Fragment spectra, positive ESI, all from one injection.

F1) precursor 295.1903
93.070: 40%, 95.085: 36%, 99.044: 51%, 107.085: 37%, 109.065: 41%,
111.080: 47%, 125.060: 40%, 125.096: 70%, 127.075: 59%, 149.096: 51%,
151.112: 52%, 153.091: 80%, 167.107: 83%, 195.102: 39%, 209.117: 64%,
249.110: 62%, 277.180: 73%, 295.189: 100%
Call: Composition C17H27O4+; not identified further. Confidence 0.99. Retention 3.6 min.
Assigned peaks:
  93.070: C7H9+
  95.085: C7H11+
  99.044: C5H7O2+
  107.085: C8H11+
  109.065: C7H9O+
  111.080: C7H11O+
  125.060: C7H9O2+
  125.096: C8H13O+
  127.075: C7H11O2+
  149.096: C10H13O+
  151.112: C10H15O+
  153.091: C9H13O2+
  167.107: C10H15O2+
  195.102: C11H15O3+
  209.117: C12H17O3+ (C5H10O lost)
  277.180: C17H25O3+ (H2O lost)
  295.189: precursor

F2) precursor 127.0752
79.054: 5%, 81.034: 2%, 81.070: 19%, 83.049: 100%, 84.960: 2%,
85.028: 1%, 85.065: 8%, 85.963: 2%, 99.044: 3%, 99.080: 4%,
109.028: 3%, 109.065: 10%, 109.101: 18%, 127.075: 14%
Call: Composition C7H11O2+; not identified further. Confidence 1.00. Retention 3.4 min.
Assigned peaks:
  79.054: C6H7+ (CH4O2 lost)
  81.070: C6H9+ (CH2O2 lost)
  83.049: C5H7O+ (C2H4O lost)
  85.065: C5H9O+ (C2H2O lost)
  99.080: C6H11O+ (CO lost)
  109.065: C7H9O+ (H2O lost)
  127.075: precursor

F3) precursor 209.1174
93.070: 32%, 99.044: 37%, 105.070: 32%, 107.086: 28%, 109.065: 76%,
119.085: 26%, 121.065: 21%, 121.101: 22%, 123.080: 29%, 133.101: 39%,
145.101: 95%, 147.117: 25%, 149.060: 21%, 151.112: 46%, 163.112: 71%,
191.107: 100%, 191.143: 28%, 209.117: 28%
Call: Composition C12H17O3+; not identified further. Confidence 1.00. Retention 3.4 min.
Assigned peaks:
  93.070: C7H9+
  99.044: C5H7O2+
  105.070: C8H9+
  107.086: C8H11+
  109.065: C7H9O+
  119.085: C9H11+ (C3H6O3 lost)
  121.065: C8H9O+ (C4H8O2 lost)
  121.101: C9H13+ (C3H4O3 lost)
  123.080: C8H11O+ (C4H6O2 lost)
  133.101: C10H13+ (C2H4O3 lost)
  145.101: C11H13+ (CH2O2 + H2O lost)
  147.117: C11H15+ (CH2O3 lost)
  149.060: C9H9O2+ (C3H8O lost)
  151.112: C10H15O+ (C2H2O2 lost)
  163.112: C11H15O+ (CH2O2 lost)
  191.107: C12H15O2+ (H2O lost)
  209.117: precursor

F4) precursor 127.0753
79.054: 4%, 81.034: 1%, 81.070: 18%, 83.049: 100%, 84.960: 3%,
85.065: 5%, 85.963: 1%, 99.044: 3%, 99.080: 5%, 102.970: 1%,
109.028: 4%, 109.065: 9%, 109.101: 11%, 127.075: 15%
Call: Composition C7H11O2+; not identified further. Confidence 1.00. Retention 3.5 min.
Assigned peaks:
  79.054: C6H7+ (CH4O2 lost)
  81.070: C6H9+ (CH2O2 lost)
  83.049: C5H7O+ (C2H4O lost)
  85.065: C5H9O+ (C2H2O lost)
  99.080: C6H11O+ (CO lost)
  109.065: C7H9O+ (H2O lost)
  127.075: precursor

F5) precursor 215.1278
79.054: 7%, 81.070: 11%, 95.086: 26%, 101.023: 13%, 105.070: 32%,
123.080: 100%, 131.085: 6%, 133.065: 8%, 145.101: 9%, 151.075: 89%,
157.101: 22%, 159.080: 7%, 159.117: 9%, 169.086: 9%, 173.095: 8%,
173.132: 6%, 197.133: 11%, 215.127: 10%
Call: Ion C11H19O4+, likely [M+H]+ of C11H18O4; structure open. Confidence 0.94. Retention 3.5 min.
Assigned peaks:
  79.054: C6H7+
  81.070: C6H9+
  95.086: C7H11+
  101.023: C4H5O3+
  105.070: C8H9+
  123.080: C8H11O+ (C3H8O3 lost)
  131.085: C10H11+ (CH8O4 lost)
  133.065: C9H9O+ (C2H10O3 lost)
  151.075: C9H11O2+ (C2H8O2 lost)
  169.086: C9H13O3+ (C2H6O lost)
  215.127: precursor

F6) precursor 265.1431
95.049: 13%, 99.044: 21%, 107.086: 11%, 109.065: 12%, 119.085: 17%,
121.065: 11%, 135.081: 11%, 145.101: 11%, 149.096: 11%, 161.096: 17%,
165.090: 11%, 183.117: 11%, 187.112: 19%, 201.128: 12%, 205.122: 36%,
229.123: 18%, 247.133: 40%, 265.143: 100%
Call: Composition C15H21O4+; not identified further. Confidence 1.00. Retention 3.4 min.
Assigned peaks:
  95.049: C6H7O+
  99.044: C5H7O2+
  107.086: C8H11+
  109.065: C7H9O+
  119.085: C9H11+
  121.065: C8H9O+
  135.081: C9H11O+
  145.101: C11H13+
  149.096: C10H13O+
  161.096: C11H13O+
  165.090: C10H13O2+
  183.117: C14H15+ (CH6O4 lost)
  187.112: C13H15O+ (C2H6O3 lost)
  201.128: C14H17O+ (CH2O2 + H2O lost)
  205.122: C13H17O2+ (C2H4O2 lost)
  229.123: C15H17O2+ (2 H2O lost)
  247.133: C15H19O3+ (H2O lost)
  265.143: precursor

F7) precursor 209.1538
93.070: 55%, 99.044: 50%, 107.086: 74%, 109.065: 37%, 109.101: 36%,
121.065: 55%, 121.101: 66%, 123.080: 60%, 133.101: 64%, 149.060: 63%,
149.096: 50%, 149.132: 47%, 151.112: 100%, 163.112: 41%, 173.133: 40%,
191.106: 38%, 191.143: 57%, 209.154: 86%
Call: Composition C13H21O2+; not identified further. Confidence 1.00. Retention 3.6 min.
Assigned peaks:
  93.070: C7H9+
  99.044: C5H7O2+
  107.086: C8H11+
  109.065: C7H9O+
  109.101: C8H13+
  121.065: C8H9O+ (C5H12O lost)
  121.101: C9H13+ (C4H8O2 lost)
  123.080: C8H11O+ (C5H10O lost)
  133.101: C10H13+ (C3H8O2 lost)
  149.096: C10H13O+ (C3H8O lost)
  149.132: C11H17+ (C2H4O2 lost)
  151.112: C10H15O+ (C3H6O lost)
  163.112: C11H15O+ (C2H6O lost)
  173.133: C13H17+ (2 H2O lost)
  191.143: C13H19O+ (H2O lost)
  209.154: precursor

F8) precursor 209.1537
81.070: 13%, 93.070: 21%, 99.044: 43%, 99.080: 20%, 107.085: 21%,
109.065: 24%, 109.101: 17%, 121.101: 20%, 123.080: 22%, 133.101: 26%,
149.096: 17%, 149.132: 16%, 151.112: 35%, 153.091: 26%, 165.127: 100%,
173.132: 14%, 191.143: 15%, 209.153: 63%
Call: Composition C13H21O2+; not identified further. Confidence 1.00. Retention 3.5 min.
Assigned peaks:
  81.070: C6H9+
  93.070: C7H9+
  99.044: C5H7O2+
  99.080: C6H11O+
  107.085: C8H11+
  109.065: C7H9O+
  109.101: C8H13+
  121.101: C9H13+ (C4H8O2 lost)
  123.080: C8H11O+ (C5H10O lost)
  133.101: C10H13+ (C3H8O2 lost)
  149.096: C10H13O+ (C3H8O lost)
  149.132: C11H17+ (C2H4O2 lost)
  151.112: C10H15O+ (C3H6O lost)
  153.091: C9H13O2+ (C4H8 lost)
  165.127: C11H17O+ (C2H4O lost)
  173.132: C13H17+ (2 H2O lost)
  191.143: C13H19O+ (H2O lost)
  209.153: precursor

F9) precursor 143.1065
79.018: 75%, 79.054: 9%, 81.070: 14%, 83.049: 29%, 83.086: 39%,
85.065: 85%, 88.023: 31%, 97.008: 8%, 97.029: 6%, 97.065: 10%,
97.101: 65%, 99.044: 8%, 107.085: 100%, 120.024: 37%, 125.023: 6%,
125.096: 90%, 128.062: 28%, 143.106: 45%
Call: Composition C8H15O2+; not identified further. Confidence 1.00. Retention 3.4 min.
Assigned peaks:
  79.054: C6H7+ (C2H8O2 lost)
  81.070: C6H9+ (C2H6O2 lost)
  83.049: C5H7O+ (C3H8O lost)
  83.086: C6H11+ (C2H4O2 lost)
  85.065: C5H9O+ (C3H6O lost)
  97.065: C6H9O+ (C2H6O lost)
  97.101: C7H13+ (CH2O2 lost)
  99.044: C5H7O2+ (C3H8 lost)
  107.085: C8H11+ (2 H2O lost)
  125.096: C8H13O+ (H2O lost)
  143.106: precursor

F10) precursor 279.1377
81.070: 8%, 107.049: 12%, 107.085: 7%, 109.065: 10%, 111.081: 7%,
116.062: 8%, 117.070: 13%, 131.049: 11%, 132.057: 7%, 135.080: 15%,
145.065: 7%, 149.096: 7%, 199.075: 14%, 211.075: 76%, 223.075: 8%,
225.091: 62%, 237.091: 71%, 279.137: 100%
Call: Ion formula probably C19H19O2+. Confidence 0.56. Retention 3.5 min.
Assigned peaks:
  81.070: C6H9+
  107.049: C7H7O+
  107.085: C8H11+
  109.065: C7H9O+
  111.081: C7H11O+
  116.062: C9H8+•
  117.070: C9H9+
  131.049: C9H7O+
  135.080: C9H11O+
  145.065: C10H9O+
  149.096: C10H13O+
  199.075: C13H11O2+ (C6H8 lost)
  211.075: C14H11O2+ (C5H8 lost)
  223.075: C15H11O2+ (C4H8 lost)
  225.091: C15H13O2+ (C4H6 lost)
  237.091: C16H13O2+ (C3H6 lost)
  279.137: precursor

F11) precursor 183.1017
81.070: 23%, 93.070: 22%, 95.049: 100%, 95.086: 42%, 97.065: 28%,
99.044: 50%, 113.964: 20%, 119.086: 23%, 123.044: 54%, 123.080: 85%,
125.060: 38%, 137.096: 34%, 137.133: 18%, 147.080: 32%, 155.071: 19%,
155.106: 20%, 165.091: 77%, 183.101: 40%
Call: Composition C10H15O3+; not identified further. Confidence 1.00. Retention 3.5 min.
Assigned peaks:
  81.070: C6H9+
  93.070: C7H9+ (C3H6O3 lost)
  95.049: C6H7O+ (C4H8O2 lost)
  95.086: C7H11+ (C3H4O3 lost)
  97.065: C6H9O+ (C4H6O2 lost)
  99.044: C5H7O2+ (C5H8O lost)
  119.086: C9H11+ (CH2O2 + H2O lost)
  123.044: C7H7O2+ (C3H8O lost)
  123.080: C8H11O+ (C2H4O2 lost)
  125.060: C7H9O2+ (C3H6O lost)
  137.096: C9H13O+ (CH2O2 lost)
  147.080: C10H11O+ (2 H2O lost)
  155.071: C8H11O3+ (C2H4 lost)
  155.106: C9H15O2+ (CO lost)
  165.091: C10H13O2+ (H2O lost)
  183.101: precursor

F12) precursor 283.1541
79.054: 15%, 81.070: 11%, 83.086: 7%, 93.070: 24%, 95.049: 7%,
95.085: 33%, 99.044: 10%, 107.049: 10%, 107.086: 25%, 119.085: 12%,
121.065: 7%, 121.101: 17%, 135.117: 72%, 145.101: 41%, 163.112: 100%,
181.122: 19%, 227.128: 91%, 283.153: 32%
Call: Composition C15H23O5+; not identified further. Confidence 1.00. Retention 3.5 min.
Assigned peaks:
  79.054: C6H7+
  81.070: C6H9+
  83.086: C6H11+
  93.070: C7H9+
  95.049: C6H7O+
  95.085: C7H11+
  99.044: C5H7O2+
  107.049: C7H7O+
  107.086: C8H11+
  119.085: C9H11+
  121.065: C8H9O+
  121.101: C9H13+
  135.117: C10H15+
  145.101: C11H13+
  163.112: C11H15O+
  181.122: C11H17O2+
  227.128: C12H19O4+ (C3H4O lost)
  283.153: precursor

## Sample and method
Organism listed for the study: Homo sapiens
Instrument: Q Exactive
Extract: ethanol
Setting: house
Material: surface swab
Title: Homechem LCMS data
